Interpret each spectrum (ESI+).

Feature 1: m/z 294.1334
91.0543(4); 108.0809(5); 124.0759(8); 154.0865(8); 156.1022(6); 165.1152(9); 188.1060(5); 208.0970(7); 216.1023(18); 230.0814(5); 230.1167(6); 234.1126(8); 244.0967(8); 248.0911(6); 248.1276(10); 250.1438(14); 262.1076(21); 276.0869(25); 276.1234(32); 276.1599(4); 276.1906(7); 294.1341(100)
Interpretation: Composition C15H20NO5+; not identified further. (p = 0.99). Retention 224 s.
Assigned peaks: 91.0543 = C7H7+; 108.0809 = C7H10N+; 124.0759 = C7H10NO+; 154.0865 = C8H12NO2+; 156.1022 = C8H14NO2+; 165.1152 = C10H15NO+•; 208.0970 = C11H14NO3+ (C4H6O2 lost); 216.1023 = C13H14NO2+ (C2H6O3 lost); 230.0814 = C13H12NO3+ (C2H8O2 lost); 234.1126 = C13H16NO3+ (C2H4O2 lost); 244.0967 = C14H14NO3+ (CH6O2 lost); 248.0911 = C13H14NO4+ (C2H6O lost); 248.1276 = C14H18NO3+ (CH2O2 lost); 250.1438 = C14H20NO3+ (CO2 lost); 262.1076 = C14H16NO4+ (CH4O lost); 276.1234 = C15H18NO4+ (H2O lost); 294.1341 = precursor

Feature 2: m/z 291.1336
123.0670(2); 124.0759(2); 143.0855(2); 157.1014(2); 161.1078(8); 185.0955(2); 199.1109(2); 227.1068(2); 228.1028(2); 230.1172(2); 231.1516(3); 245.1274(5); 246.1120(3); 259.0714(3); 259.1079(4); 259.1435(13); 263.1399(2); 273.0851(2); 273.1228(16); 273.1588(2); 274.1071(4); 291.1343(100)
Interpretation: Composition C15H19N2O4+; not identified further. (p = 0.99). Retention 225 s.
Assigned peaks: 124.0759 = C7H10NO+; 143.0855 = C11H11+; 157.1014 = C12H13+; 161.1078 = C10H13N2+; 185.0955 = C13H13O+; 228.1028 = C14H14NO2+ (CH5NO2 lost); 230.1172 = C14H16NO2+ (CH3NO2 lost); 246.1120 = C14H16NO3+ (CH3NO lost); 259.1079 = C14H15N2O3+ (CH4O lost); 263.1399 = C14H19N2O3+ (CO lost); 273.1228 = C15H17N2O3+ (H2O lost); 274.1071 = C15H16NO4+ (NH3 lost); 291.1343 = precursor

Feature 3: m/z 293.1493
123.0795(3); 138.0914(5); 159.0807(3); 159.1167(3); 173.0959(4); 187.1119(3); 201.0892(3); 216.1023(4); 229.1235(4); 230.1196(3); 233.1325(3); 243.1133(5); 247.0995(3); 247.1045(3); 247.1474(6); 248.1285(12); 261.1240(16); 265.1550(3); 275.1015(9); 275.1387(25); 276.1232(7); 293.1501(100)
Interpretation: Composition C15H21N2O4+; not identified further. (p = 0.99). Retention 223 s.
Assigned peaks: 138.0914 = C8H12NO+; 159.0807 = C11H11O+; 159.1167 = C12H15+; 173.0959 = C12H13O+; 187.1119 = C13H15O+; 216.1023 = C13H14NO2+ (C2H7NO2 lost); 243.1133 = C14H15N2O2+ (CH6O2 lost); 248.1285 = C14H18NO3+ (CH3NO lost); 261.1240 = C14H17N2O3+ (CH4O lost); 265.1550 = C14H21N2O3+ (CO lost); 275.1387 = C15H19N2O3+ (H2O lost); 276.1232 = C15H18NO4+ (NH3 lost); 293.1501 = precursor

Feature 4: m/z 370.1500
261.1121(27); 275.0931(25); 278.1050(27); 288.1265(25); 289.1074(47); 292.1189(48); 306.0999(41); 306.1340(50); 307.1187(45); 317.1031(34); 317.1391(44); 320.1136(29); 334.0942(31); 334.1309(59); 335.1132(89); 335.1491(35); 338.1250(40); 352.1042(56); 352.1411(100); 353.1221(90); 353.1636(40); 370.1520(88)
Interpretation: Composition C17H24NO8+; not identified further. (p = 1.00). Retention 228 s.
Assigned peaks: 261.1121 = C15H17O4+; 289.1074 = C16H17O5+ (CH7NO3 lost); 292.1189 = C15H18NO5+ (C2H6O3 lost); 306.1340 = C16H20NO5+ (CH2O2 + H2O lost); 307.1187 = C16H19O6+ (CH5NO2 lost); 317.1031 = C17H17O6+ (2 H2O + NH3 lost); 320.1136 = C16H18NO6+ (CH6O2 lost); 335.1132 = C17H19O7+ (H2O + NH3 lost); 338.1250 = C16H20NO7+ (CH4O lost); 352.1411 = C17H22NO7+ (H2O lost); 353.1221 = C17H21O8+ (NH3 lost); 370.1520 = precursor

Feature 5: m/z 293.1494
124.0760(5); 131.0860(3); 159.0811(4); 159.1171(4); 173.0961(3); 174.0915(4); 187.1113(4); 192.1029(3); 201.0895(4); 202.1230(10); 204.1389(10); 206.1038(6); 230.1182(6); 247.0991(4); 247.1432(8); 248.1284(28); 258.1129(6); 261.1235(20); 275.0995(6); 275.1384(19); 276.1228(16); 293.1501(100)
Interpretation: C15H21N2O4+; most likely C15H20N2O4 as [M+H]+. No structure assigned. (p = 0.75). Retention 229 s.
Assigned peaks: 124.0760 = C7H10NO+; 131.0860 = C10H11+; 159.0811 = C11H11O+; 159.1171 = C12H15+; 173.0961 = C12H13O+; 174.0915 = C11H12NO+; 187.1113 = C13H15O+; 192.1029 = C11H14NO2+; 202.1230 = C13H16NO+ (C2H5NO3 lost); 204.1389 = C13H18NO+ (C2H3NO3 lost); 230.1182 = C14H16NO2+ (CH5NO2 lost); 248.1284 = C14H18NO3+ (CH3NO lost); 258.1129 = C15H16NO3+ (H2O + NH3 lost); 261.1235 = C14H17N2O3+ (CH4O lost); 275.1384 = C15H19N2O3+ (H2O lost); 276.1228 = C15H18NO4+ (NH3 lost); 293.1501 = precursor
Candidates for C15H20N2O4 [M+H]+, with the chance of each: Bripiodionen, CC(C)C1OC(=C2C(=O)C(CC(N)=O)N=C2O)C=CC1C, p=6%; Epiderstatin, CC1CC(C)C(O)=NC1=CC(=O)CC1CC(=O)N=C(O)C1, p=5%; something else, p=89%

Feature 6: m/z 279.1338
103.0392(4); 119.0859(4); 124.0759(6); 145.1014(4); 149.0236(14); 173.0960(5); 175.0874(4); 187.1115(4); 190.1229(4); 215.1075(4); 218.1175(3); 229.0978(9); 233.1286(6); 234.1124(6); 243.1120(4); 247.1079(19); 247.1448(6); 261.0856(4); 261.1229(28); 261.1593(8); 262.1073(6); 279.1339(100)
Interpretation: Composition C14H19N2O4+; not identified further. (p = 0.91). Retention 220 s.
Assigned peaks: 103.0392 = C4H7O3+; 119.0859 = C9H11+; 124.0759 = C7H10NO+; 145.1014 = C11H13+; 149.0236 = C8H5O3+; 173.0960 = C12H13O+; 175.0874 = C10H11N2O+; 187.1115 = C13H15O+ (CH4N2O3 lost); 190.1229 = C12H16NO+ (C2H3NO3 lost); 218.1175 = C13H16NO2+ (CH3NO2 lost); 229.0978 = C13H13N2O2+ (CH6O2 lost); 233.1286 = C13H17N2O2+ (CH2O2 lost); 234.1124 = C13H16NO3+ (CH3NO lost); 247.1079 = C13H15N2O3+ (CH4O lost); 261.1229 = C14H17N2O3+ (H2O lost); 262.1073 = C14H16NO4+ (NH3 lost); 279.1339 = precursor

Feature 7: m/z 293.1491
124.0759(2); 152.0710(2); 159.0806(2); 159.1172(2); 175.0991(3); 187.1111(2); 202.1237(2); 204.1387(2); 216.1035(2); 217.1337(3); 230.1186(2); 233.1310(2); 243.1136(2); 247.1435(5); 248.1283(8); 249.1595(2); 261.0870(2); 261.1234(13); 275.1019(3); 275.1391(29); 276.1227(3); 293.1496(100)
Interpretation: Composition C15H21N2O4+; not identified further. (p = 0.99). Retention 217 s.
Assigned peaks: 124.0759 = C7H10NO+; 152.0710 = C8H10NO2+; 159.0806 = C11H11O+; 159.1172 = C12H15+; 175.0991 = C11H13NO+•; 187.1111 = C13H15O+; 202.1237 = C13H16NO+ (C2H5NO3 lost); 204.1387 = C13H18NO+ (C2H3NO3 lost); 217.1337 = C13H17N2O+ (C2H4O3 lost); 230.1186 = C14H16NO2+ (CH5NO2 lost); 243.1136 = C14H15N2O2+ (CH6O2 lost); 247.1435 = C14H19N2O2+ (CH2O2 lost); 248.1283 = C14H18NO3+ (CH3NO lost); 249.1595 = C14H21N2O2+ (CO2 lost); 261.1234 = C14H17N2O3+ (CH4O lost); 275.1391 = C15H19N2O3+ (H2O lost); 276.1227 = C15H18NO4+ (NH3 lost); 293.1496 = precursor

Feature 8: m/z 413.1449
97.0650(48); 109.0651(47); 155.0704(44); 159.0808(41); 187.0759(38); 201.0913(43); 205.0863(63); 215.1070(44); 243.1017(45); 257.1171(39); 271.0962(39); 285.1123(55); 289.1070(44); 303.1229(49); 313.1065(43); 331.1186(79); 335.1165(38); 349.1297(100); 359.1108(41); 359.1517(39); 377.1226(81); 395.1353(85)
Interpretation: C19H25O10+; most likely C19H24O10 as [M+H]+. No structure assigned. (p = 0.95). Retention 231 s.
Assigned peaks: 97.0650 = C6H9O+; 109.0651 = C7H9O+; 155.0704 = C8H11O3+; 159.0808 = C11H11O+; 187.0759 = C12H11O2+; 201.0913 = C13H13O2+; 205.0863 = C12H13O3+; 215.1070 = C14H15O2+; 243.1017 = C15H15O3+; 257.1171 = C16H17O3+; 271.0962 = C16H15O4+; 285.1123 = C17H17O4+; 289.1070 = C16H17O5+; 303.1229 = C17H19O5+; 313.1065 = C18H17O5+; 331.1186 = C18H19O6+ (CH6O4 lost); 349.1297 = C18H21O7+ (CH2O2 + H2O lost); 377.1226 = C19H21O8+ (2 H2O lost); 395.1353 = C19H23O9+ (H2O lost)

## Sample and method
Source given for the study: environmental samples
MS platform: Q-Exactive
Preparation in this study: Dissolved organic matter extracts analysed by untargeted LC-MS/MS on a Q-Exactive instrument.
Material: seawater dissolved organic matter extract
Method: Q-Exactive LC-MS/MS
Data set: DOM Scripps Pier - 02162016
Accession: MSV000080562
